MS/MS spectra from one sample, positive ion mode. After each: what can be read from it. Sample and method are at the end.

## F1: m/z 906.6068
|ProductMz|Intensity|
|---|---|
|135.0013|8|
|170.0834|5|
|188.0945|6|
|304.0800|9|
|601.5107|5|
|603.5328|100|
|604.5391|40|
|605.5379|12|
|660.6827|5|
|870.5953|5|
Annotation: The ion is C47H89NO13P+. Class: Glycerophospholipids. Elutes at 479 s.
Peak formulas, by exact mass: m/z 603.5328 C39H71O4+; m/z 304.0800 C8H19NO9P+

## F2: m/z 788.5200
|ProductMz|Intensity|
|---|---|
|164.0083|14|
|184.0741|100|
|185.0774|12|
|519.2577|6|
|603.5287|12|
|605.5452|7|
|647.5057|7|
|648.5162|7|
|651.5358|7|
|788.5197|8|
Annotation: Precursor ion composition C45H75NO8P+; no structure assigned. Elutes at 506 s.
Peak formulas, by exact mass: m/z 788.5197 C45H75NO8P+ (precursor); m/z 651.5358 C43H71O4+; m/z 647.5057 C43H67O4+

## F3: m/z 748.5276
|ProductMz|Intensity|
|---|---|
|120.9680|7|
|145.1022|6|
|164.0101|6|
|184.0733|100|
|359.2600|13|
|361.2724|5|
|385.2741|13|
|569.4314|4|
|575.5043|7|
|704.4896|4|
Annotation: The ion is C43H75NO7P+. Class: Glycerophospholipids. Elutes at 515 s.
Peak formulas, by exact mass: m/z 575.5043 C37H67O4+; m/z 569.4314 C33H62O5P+; m/z 385.2741 C25H37O3+; m/z 361.2724 C23H37O3+; m/z 164.0101 C4H7NO4P+; m/z 145.1022 C11H13+; m/z 120.9680 C2H2O4P+

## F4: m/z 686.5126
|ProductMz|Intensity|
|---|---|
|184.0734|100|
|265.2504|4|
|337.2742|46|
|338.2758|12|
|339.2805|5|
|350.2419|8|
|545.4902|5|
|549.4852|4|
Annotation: [M+H]+ of PC O-30:3, C38H72NO7P (rule-based lipid annotation). Elutes at 524 s.
Peak formulas, by exact mass: m/z 337.2742 C21H37O3+

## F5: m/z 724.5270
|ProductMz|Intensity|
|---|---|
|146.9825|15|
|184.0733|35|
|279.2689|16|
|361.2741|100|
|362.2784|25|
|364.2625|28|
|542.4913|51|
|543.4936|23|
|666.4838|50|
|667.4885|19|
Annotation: The ion is C41H75NO7P+. Class: Glycerophospholipids. Elutes at 539 s.
Peak formulas, by exact mass: m/z 666.4838 C38H69NO6P+; m/z 361.2741 C23H37O3+; m/z 279.2689 C19H35O+

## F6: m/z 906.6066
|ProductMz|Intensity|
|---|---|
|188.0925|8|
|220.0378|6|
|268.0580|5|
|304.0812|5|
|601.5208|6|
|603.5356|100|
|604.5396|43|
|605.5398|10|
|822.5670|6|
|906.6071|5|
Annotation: The ion is C47H89NO13P+. Class: Glycerophospholipids. Elutes at 540 s.
Peak formulas, by exact mass: m/z 906.6071 C47H89NO13P+ (precursor); m/z 822.5670 C46H81NO9P+; m/z 603.5356 C39H71O4+; m/z 601.5208 C39H69O4+; m/z 304.0812 C15H14NO6+; m/z 268.0580 C8H15NO7P+; m/z 220.0378 C7H11NO5P+; m/z 188.0925 C8H14NO4+

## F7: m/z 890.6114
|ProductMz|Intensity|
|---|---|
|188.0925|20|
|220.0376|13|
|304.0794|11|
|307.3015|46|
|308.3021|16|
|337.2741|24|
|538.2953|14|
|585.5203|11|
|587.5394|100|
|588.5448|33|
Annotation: C47H89NO12P+; most likely C47H88NO12P as [M+H]+. No structure assigned. Class: Glycerophospholipids. Elutes at 546 s.
Chance of each structure for C47H88NO12P [M+H]+: CCCCCC=CCC=CCCCCCCCC(=O)OC(COCCCCCCCCC=CCCCCCCCC)COP(=O)(O)OCCNCC1(O)OCC(O)C(O)C1O (in silico): 0.13; not listed: 0.87
Peak formulas, by exact mass: m/z 587.5394 C39H71O3+; m/z 337.2741 C21H37O3+; m/z 304.0794 C8H19NO9P+; m/z 220.0376 C7H11NO5P+; m/z 188.0925 C8H14NO4+

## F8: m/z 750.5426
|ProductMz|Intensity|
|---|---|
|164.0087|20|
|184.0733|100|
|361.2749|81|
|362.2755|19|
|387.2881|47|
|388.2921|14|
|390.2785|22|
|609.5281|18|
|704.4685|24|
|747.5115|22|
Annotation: The ion is C43H77NO7P+. Elutes at 551 s.
Peak formulas, by exact mass: m/z 387.2881 C25H39O3+; m/z 361.2749 C23H37O3+

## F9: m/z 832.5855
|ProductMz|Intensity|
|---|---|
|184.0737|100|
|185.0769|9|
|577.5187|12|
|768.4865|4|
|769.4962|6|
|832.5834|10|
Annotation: Lipid PC 40:7 (C48H82NO8P, [M+H]+); chains and positions are not fixed. Elutes at 555 s.
Peak formulas, by exact mass: m/z 832.5834 C48H83NO8P+ (precursor); m/z 577.5187 C37H69O4+

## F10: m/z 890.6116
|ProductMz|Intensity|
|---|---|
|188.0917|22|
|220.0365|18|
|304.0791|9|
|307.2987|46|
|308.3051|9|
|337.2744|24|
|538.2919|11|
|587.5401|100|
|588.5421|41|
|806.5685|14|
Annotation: C47H89NO12P+; most likely C47H88NO12P as [M+H]+. No structure assigned. Elutes at 567 s.
Chance of each structure for C47H88NO12P [M+H]+: CCCCCC=CCC=CCCCCCCCC(=O)OC(COCCCCCCCCC=CCCCCCCCC)COP(=O)(O)OCCNCC1(O)OCC(O)C(O)C1O (in silico): 0.13; not listed: 0.87
Peak formulas, by exact mass: m/z 806.5685 C46H81NO8P+; m/z 587.5401 C39H71O3+; m/z 337.2744 C21H37O3+; m/z 307.2987 C21H39O+; m/z 304.0791 C8H19NO9P+; m/z 220.0365 C7H11NO5P+; m/z 188.0917 C8H14NO4+

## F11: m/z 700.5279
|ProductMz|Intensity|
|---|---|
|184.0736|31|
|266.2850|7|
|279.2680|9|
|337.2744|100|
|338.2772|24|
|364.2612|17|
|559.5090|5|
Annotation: The ion is C39H75NO7P+. Class: Glycerophospholipids. Elutes at 583 s.
Peak formulas, by exact mass: m/z 559.5090 C37H67O3+; m/z 364.2612 C18H39NO4P+; m/z 337.2744 C21H37O3+; m/z 279.2680 C19H35O+; m/z 266.2850 C18H36N+

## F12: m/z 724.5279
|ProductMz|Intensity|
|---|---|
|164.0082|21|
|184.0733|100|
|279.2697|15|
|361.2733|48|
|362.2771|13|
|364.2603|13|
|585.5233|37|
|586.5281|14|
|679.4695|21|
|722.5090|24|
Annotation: The ion is C41H75NO7P+. Elutes at 584 s.
Peak formulas, by exact mass: m/z 679.4695 C39H68O7P+; m/z 585.5233 C39H69O3+; m/z 364.2603 C18H39NO4P+; m/z 361.2733 C23H37O3+

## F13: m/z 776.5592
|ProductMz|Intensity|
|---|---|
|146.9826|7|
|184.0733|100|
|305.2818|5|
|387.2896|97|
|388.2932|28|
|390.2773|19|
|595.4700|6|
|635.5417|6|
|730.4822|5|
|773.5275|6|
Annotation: The ion is C45H79NO7P+. Class: Glycerophospholipids. Elutes at 585 s.
Peak formulas, by exact mass: m/z 635.5417 C43H71O3+; m/z 390.2773 C20H41NO4P+; m/z 387.2896 C25H39O3+

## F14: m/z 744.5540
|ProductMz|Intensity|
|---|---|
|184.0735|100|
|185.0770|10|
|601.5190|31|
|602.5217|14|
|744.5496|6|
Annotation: The ion is C41H79NO8P+. Class: Glycerophospholipids. Elutes at 587 s.
Peak formulas, by exact mass: m/z 744.5496 C41H79NO8P+ (precursor); m/z 601.5190 C39H69O4+

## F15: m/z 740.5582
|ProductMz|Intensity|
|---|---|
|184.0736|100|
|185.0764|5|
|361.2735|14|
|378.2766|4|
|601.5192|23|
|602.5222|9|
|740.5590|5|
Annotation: [M+H]+ of PC O-34:4, C42H78NO7P (rule-based lipid annotation). Elutes at 587 s.
Peak formulas, by exact mass: m/z 740.5590 C42H79NO7P+ (precursor); m/z 601.5192 C39H69O4+; m/z 378.2766 C19H41NO4P+; m/z 361.2735 C23H37O3+

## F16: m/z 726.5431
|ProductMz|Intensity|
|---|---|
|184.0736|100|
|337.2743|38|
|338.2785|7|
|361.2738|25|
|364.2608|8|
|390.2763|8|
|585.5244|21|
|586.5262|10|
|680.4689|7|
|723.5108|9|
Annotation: The ion is C41H77NO7P+. Class: Glycerophospholipids. Elutes at 588 s.
Peak formulas, by exact mass: m/z 585.5244 C39H69O3+; m/z 390.2763 C20H41NO4P+; m/z 364.2608 C18H39NO4P+; m/z 361.2738 C23H37O3+; m/z 337.2743 C21H37O3+

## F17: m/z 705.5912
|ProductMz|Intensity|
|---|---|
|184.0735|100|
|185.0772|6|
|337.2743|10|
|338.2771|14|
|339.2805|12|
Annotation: Lipid: SM 34:0;O2 (C39H81N2O6P, [M+H]+). Elutes at 590 s.
Peak formulas, by exact mass: m/z 337.2743 C21H37O3+

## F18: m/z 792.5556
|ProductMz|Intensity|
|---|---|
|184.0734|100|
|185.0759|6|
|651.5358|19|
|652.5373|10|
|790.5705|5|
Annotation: The ion is C45H79NO8P+. Elutes at 592 s.
Peak formulas, by exact mass: m/z 651.5358 C43H71O4+

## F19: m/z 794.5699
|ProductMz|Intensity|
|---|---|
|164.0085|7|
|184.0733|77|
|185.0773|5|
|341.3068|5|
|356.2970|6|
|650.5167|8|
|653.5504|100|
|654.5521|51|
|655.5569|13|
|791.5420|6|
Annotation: The ion is C45H81NO8P+. Elutes at 621 s.
Peak formulas, by exact mass: m/z 653.5504 C43H73O4+; m/z 650.5167 C42H68NO4+

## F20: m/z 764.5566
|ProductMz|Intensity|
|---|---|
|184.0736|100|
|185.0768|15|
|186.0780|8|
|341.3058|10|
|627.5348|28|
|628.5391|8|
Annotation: Lipid: PC O-36:6 (C44H78NO7P, [M+H]+). Elutes at 630 s.
Peak formulas, by exact mass: m/z 627.5348 C41H71O4+; m/z 341.3058 C21H41O3+

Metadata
Instrument: maXis
Run details: a blank or control run
Extract: ethanol
Material: food
Method: C18 RP-UPLC, Bruker maXis Impact QTOF
Title: ONR - Human Diet - QTOF
Keywords: food
